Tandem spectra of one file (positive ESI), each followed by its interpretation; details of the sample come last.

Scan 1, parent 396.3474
[Peak: 86.0964 / 66.3 <C5H12N+> | Peak: 87.1000 / 3.3 | Peak: 95.0862 / 2.2 <C7H11+> | Peak: 121.1014 / 2.7 <C9H13+> | Peak: 132.1022 / 100.0 <C6H14NO2+> | Peak: 133.1051 / 5.8 | Peak: 135.1130 / 2.1 | Peak: 265.2466 / 3.5 | Peak: 350.3402 / 8.3 <C23H44NO+ (CH2O2 lost)> | Peak: 351.3450 / 3.8 | Peak: 378.3329 / 6.6 | Peak: 396.3478 / 47.6 <C24H46NO3+ precursor>]
Call: [M+H]+ of FA 18:1 amide of leucine, C24H45NO3; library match, given at the level the spectrum supports. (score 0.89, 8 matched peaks). It comes off at 7.6 min.

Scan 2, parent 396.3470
[Peak: 86.0968 / 42.8 <C5H12N+> | Peak: 87.1003 / 2.1 | Peak: 95.0862 / 2.5 <C7H11+> | Peak: 132.1015 / 100.0 <C6H14NO2+> | Peak: 133.1039 / 2.5 | Peak: 135.1204 / 2.3 | Peak: 265.2563 / 2.4 | Peak: 350.3463 / 5.9 | Peak: 378.3333 / 3.6 | Peak: 396.3471 / 35.6 <C24H46NO3+ precursor>]
Call: Lipid FA 18:1 amide of leucine (C24H45NO3, [M+H]+), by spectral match. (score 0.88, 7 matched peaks). It comes off at 7.7 min.

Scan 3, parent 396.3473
[Peak: 83.0852 / 2.1 <C6H11+> | Peak: 86.0967 / 45.3 <C5H12N+> | Peak: 109.1012 / 2.4 <C8H13+> | Peak: 121.1042 / 2.8 | Peak: 132.1018 / 100.0 <C6H14NO2+> | Peak: 133.1050 / 2.9 | Peak: 135.1178 / 2.1 | Peak: 350.3407 / 8.2 <C23H44NO+ (CH2O2 lost)> | Peak: 378.3412 / 3.1 | Peak: 396.3475 / 31.6 <C24H46NO3+ precursor>]
Call: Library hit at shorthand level: FA 18:1 amide of leucine | C24H45NO3 | [M+H]+. Compound class: N-acyl amide. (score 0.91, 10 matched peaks). It comes off at 7.7 min.

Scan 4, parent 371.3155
[Peak: 83.0485 / 2.3 | Peak: 101.0600 / 21.8 <C5H9O2+> | Peak: 102.0637 / 2.3 | Peak: 111.0438 / 12.3 <C6H7O2+> | Peak: 113.1331 / 3.5 | Peak: 129.0542 / 100.0 <C6H9O3+> | Peak: 130.0558 / 4.1 | Peak: 147.0649 / 45.2 <C6H11O4+> | Peak: 241.1775 / 7.1 | Peak: 259.1884 / 9.0 <C14H27O4+ (C8H16 lost)> | Peak: 352.3558 / 2.1 | Peak: 369.3560 / 3.2]
Call: [M+H]+ of C22H42O4. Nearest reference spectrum Di(2-ethylhexyl) adipate, CCCCC(CC)COC(=O)CCCCC(=O)OCC(CC)CCCC; the fit is partial, so an isomer is as likely. Class: Fatty Acyls. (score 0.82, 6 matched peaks). It comes off at 8.3 min.

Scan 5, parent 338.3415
[Peak: 83.0851 / 5.5 <C6H11+> | Peak: 95.0844 / 3.1 <C7H11+> | Peak: 97.0999 / 3.7 | Peak: 100.0813 / 2.0 | Peak: 107.0874 / 1.9 | Peak: 109.1003 / 1.8 <C8H13+> | Peak: 111.0808 / 1.6 <C7H11O+> | Peak: 111.1154 / 1.4 | Peak: 114.0915 / 3.0 <C6H12NO+> | Peak: 121.0991 / 2.2 | Peak: 128.1059 / 2.1 <C7H14NO+> | Peak: 135.1160 / 2.1 <C10H15+> | Peak: 142.1206 / 2.2 | Peak: 149.1344 / 1.4 | Peak: 153.1265 / 1.6 <C10H17O+ (C12H27N lost)> | Peak: 156.1389 / 1.3 <C9H18NO+ (C13H26 lost)> | Peak: 170.1545 / 1.9 <C10H20NO+ (C12H24 lost)> | Peak: 177.1597 / 1.9 | Peak: 195.1748 / 1.9 <C13H23O+ (C9H21N lost)> | Peak: 198.1847 / 2.3 <C12H24NO+ (C10H20 lost)> | Peak: 205.1924 / 1.6 | Peak: 212.1987 / 1.5 | Peak: 268.2649 / 1.7 | Peak: 296.2948 / 1.6 <C19H38NO+ (C3H6 lost)> | Peak: 303.3019 / 5.4 | Peak: 321.3139 / 12.6 <C22H41O+ (NH3 lost)> | Peak: 322.3199 / 2.1 | Peak: 338.3410 / 100.0 <C22H44NO+ precursor>]
Call: C22H44NO+; most likely C22H43NO as [M+H]+. No structure assigned. Class: Fatty Acyls. It comes off at 8.4 min.

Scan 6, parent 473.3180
[Peak: 97.1013 / 3.4 | Peak: 111.1164 / 2.9 | Peak: 123.1170 / 2.4 | Peak: 147.1163 / 3.3 | Peak: 173.0341 / 3.8 | Peak: 205.1741 / 2.5 | Peak: 249.0663 / 53.7 <C13H14O3P+> | Peak: 250.0689 / 8.9 | Peak: 291.3061 / 4.0 | Peak: 292.3210 / 2.0 | Peak: 305.1292 / 54.2 <C17H22O3P+ (C12H24 lost)> | Peak: 306.1308 / 9.0 | Peak: 311.2931 / 5.1 | Peak: 351.3187 / 2.4 | Peak: 361.1922 / 100.0 <C21H30O3P+ (C8H16 lost)> | Peak: 362.1929 / 24.3 | Peak: 363.1999 / 2.6 | Peak: 417.2548 / 61.2 <C25H38O3P+ (C4H8 lost)> | Peak: 418.2599 / 17.7 | Peak: 419.2766 / 2.2 | Peak: 470.3644 / 3.1 | Peak: 471.3320 / 4.2 | Peak: 473.3159 / 76.0 <C29H46O3P+ precursor>]
Call: C29H46O3P+; most likely C29H45O3P as [M+H]+. No structure assigned. Class: Benzene and substituted derivatives. It comes off at 8.4 min.
Candidates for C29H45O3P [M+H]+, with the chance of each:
- 0.25 CC(C)(C)c1ccc(OP(C)(=O)Oc2ccc(C(C)(C)C)cc2C(C)(C)C)c(C(C)(C)C)c1
- 0.14 bis(2,4-ditert-butylphenyl) methyl phosphite, COP(Oc1ccc(C(C)(C)C)cc1C(C)(C)C)Oc1ccc(C(C)(C)C)cc1C(C)(C)C
- 0.11 Cc1cc(C(C)(C)C)c(OP(O)Oc2ccc(C(C)(C)C)cc2C(C)(C)C)c(C(C)(C)C)c1
- 0.50 none of these

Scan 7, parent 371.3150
[Peak: 91.0575 / 3.6 | Peak: 97.0985 / 4.9 | Peak: 101.0607 / 27.8 | Peak: 102.0630 / 3.0 | Peak: 111.0434 / 25.4 <C6H7O2+> | Peak: 111.1188 / 3.0 | Peak: 113.1317 / 15.6 | Peak: 121.0485 / 3.5 | Peak: 123.0694 / 3.9 | Peak: 129.0535 / 100.0 <C6H9O3+> | Peak: 130.0583 / 6.7 | Peak: 147.0083 / 4.0 | Peak: 147.0653 / 89.1 <C6H11O4+> | Peak: 148.0679 / 6.7 | Peak: 177.1638 / 4.5 | Peak: 182.0943 / 6.2 | Peak: 217.0531 / 4.7 | Peak: 241.1771 / 11.4 | Peak: 242.1811 / 3.5 | Peak: 259.1896 / 16.0 <C14H27O4+ (C8H16 lost)> | Peak: 260.1981 / 9.2 | Peak: 265.0199 / 3.5 | Peak: 310.2440 / 3.5 | Peak: 313.2109 / 3.5 | Peak: 357.0619 / 3.2 | Peak: 369.2987 / 8.7 | Peak: 369.3192 / 7.9 | Peak: 369.3551 / 6.0]
Call: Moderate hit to Di(2-ethylhexyl) adipate, CCCCC(CC)COC(=O)CCCCC(=O)OCC(CC)CCCC; C22H42O4 as [M+H]+. The formula is firmer than the structure. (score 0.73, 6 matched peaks). It comes off at 8.4 min.

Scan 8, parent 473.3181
[Peak: 98.9848 / 2.2 | Peak: 109.0992 / 2.2 | Peak: 131.0847 / 2.2 | Peak: 173.0370 / 3.6 | Peak: 216.9576 / 2.2 | Peak: 249.0674 / 40.1 <C13H14O3P+> | Peak: 250.0733 / 4.7 | Peak: 292.3109 / 2.3 | Peak: 305.1297 / 63.1 <C17H22O3P+ (C12H24 lost)> | Peak: 306.1349 / 8.7 | Peak: 311.2903 / 3.9 | Peak: 361.1919 / 100.0 <C21H30O3P+ (C8H16 lost)> | Peak: 362.1952 / 25.8 | Peak: 363.1806 / 2.6 | Peak: 412.3596 / 2.2 | Peak: 415.3938 / 2.1 | Peak: 417.1554 / 3.8 | Peak: 417.2545 / 37.2 <C25H38O3P+ (C4H8 lost)> | Peak: 418.2556 / 13.3 | Peak: 419.2609 / 3.5 | Peak: 471.3342 / 4.7 | Peak: 473.3165 / 66.5 <C29H46O3P+ precursor>]
Call: C29H46O3P+; most likely C29H45O3P as [M+H]+. No structure assigned. Class: Benzene and substituted derivatives. It comes off at 8.4 min.
Candidates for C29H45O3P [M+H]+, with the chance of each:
- 0.25 CC(C)(C)c1ccc(OP(C)(=O)Oc2ccc(C(C)(C)C)cc2C(C)(C)C)c(C(C)(C)C)c1
- 0.14 bis(2,4-ditert-butylphenyl) methyl phosphite, COP(Oc1ccc(C(C)(C)C)cc1C(C)(C)C)Oc1ccc(C(C)(C)C)cc1C(C)(C)C
- 0.11 Cc1cc(C(C)(C)C)c(OP(O)Oc2ccc(C(C)(C)C)cc2C(C)(C)C)c(C(C)(C)C)c1
- 0.50 none of these

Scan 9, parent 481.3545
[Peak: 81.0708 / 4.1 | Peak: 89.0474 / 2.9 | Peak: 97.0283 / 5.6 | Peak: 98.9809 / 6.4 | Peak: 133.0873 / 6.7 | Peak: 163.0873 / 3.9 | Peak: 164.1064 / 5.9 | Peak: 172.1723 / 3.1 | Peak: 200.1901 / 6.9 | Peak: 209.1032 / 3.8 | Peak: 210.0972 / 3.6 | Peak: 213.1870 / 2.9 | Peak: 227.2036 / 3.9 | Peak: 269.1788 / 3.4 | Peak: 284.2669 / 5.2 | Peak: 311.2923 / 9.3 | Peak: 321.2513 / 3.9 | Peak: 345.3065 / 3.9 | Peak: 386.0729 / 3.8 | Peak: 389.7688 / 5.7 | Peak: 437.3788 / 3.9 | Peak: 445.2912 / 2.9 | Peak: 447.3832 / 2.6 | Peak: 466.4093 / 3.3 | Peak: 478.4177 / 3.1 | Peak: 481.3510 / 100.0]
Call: Unassigned. It comes off at 8.4 min.

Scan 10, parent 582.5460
[Peak: 252.2685 / 11.7 <C17H34N+> | Peak: 264.2689 / 100.0 <C18H34N+> | Peak: 265.2719 / 13.9 | Peak: 282.2805 / 15.2 | Peak: 283.2809 / 3.5 | Peak: 528.5253 / 2.8 | Peak: 546.5242 / 5.2 <C36H68NO2+ (2 H2O lost)> | Peak: 547.5162 / 2.1 | Peak: 564.5358 / 46.8 <C36H70NO3+ (H2O lost)> | Peak: 565.5399 / 18.8 | Peak: 566.5474 / 8.5]
Call: C36H72NO4+; most likely C36H71NO4 as [M+H]+. No structure assigned. Class: Sphingolipids. It comes off at 8.8 min.

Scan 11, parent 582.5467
[Peak: 86.0599 / 2.6 | Peak: 121.0997 / 3.1 | Peak: 179.1201 / 2.1 | Peak: 252.2688 / 11.0 <C17H34N+> | Peak: 255.2300 / 3.5 | Peak: 264.2689 / 100.0 <C18H34N+> | Peak: 265.2706 / 23.8 | Peak: 266.2784 / 2.7 | Peak: 282.2509 / 3.0 | Peak: 282.2815 / 24.7 | Peak: 283.2835 / 5.5 | Peak: 516.5115 / 2.8 | Peak: 528.5151 / 6.0 <C36H66NO+ (3 H2O lost)> | Peak: 546.5261 / 10.3 <C36H68NO2+ (2 H2O lost)> | Peak: 547.5291 / 2.8 | Peak: 561.4818 / 2.0 | Peak: 562.5147 / 2.7 | Peak: 564.4572 / 2.5 | Peak: 564.5347 / 62.6 <C36H70NO3+ (H2O lost)> | Peak: 565.5402 / 22.9 | Peak: 566.5433 / 3.9 | Peak: 579.4196 / 2.6 | Peak: 580.5182 / 2.4]
Call: C36H72NO4+; most likely C36H71NO4 as [M+H]+. No structure assigned. Class: Sphingolipids. It comes off at 8.8 min.

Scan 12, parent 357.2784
[Peak: 95.0878 / 7.7 | Peak: 109.1000 / 4.9 <C8H13+> | Peak: 133.1004 / 7.8 | Peak: 135.1170 / 3.9 <C10H15+> | Peak: 141.0912 / 3.5 <C8H13O2+> | Peak: 147.1160 / 7.4 <C11H15+> | Peak: 148.1191 / 4.2 | Peak: 161.1398 / 2.9 | Peak: 175.1484 / 3.1 <C13H19+ (C11H18O2 lost)> | Peak: 188.1491 / 3.7 | Peak: 189.1264 / 3.4 <C13H17O+ (C11H20O lost)> | Peak: 195.1359 / 3.2 | Peak: 201.1643 / 3.6 <C15H21+ (C9H16O2 lost)> | Peak: 215.1792 / 13.4 <C16H23+ (C8H14O2 lost)> | Peak: 217.1861 / 4.1 | Peak: 221.1478 / 4.4 | Peak: 229.1591 / 2.7 <C16H21O+ (C8H16O lost)> | Peak: 238.1953 / 2.7 | Peak: 247.1701 / 6.5 <C16H23O2+ (C8H14 lost)> | Peak: 261.1855 / 6.0 <C17H25O2+ (C7H12 lost)> | Peak: 273.1828 / 2.9 <C18H25O2+ (C6H12 lost)> | Peak: 275.2071 / 2.9 | Peak: 289.2102 / 2.9 | Peak: 301.2167 / 3.2 <C20H29O2+ (C4H8 lost)> | Peak: 338.3289 / 2.7 | Peak: 339.2681 / 4.6 <C24H35O+ (H2O lost)> | Peak: 355.3261 / 4.2 | Peak: 357.2783 / 100.0 <C24H37O2+ precursor>]
Call: Ion formula C24H37O2+; adduct and structure open. It comes off at 8.9 min.

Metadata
Organism: Homo sapiens
Instrument: maXis impact HD
Sample: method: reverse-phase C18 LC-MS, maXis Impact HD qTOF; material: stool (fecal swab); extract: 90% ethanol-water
Data set: American Gut Phase 1 - Metabolomics
Keywords: human, stool, fecal, metabolome
MassIVE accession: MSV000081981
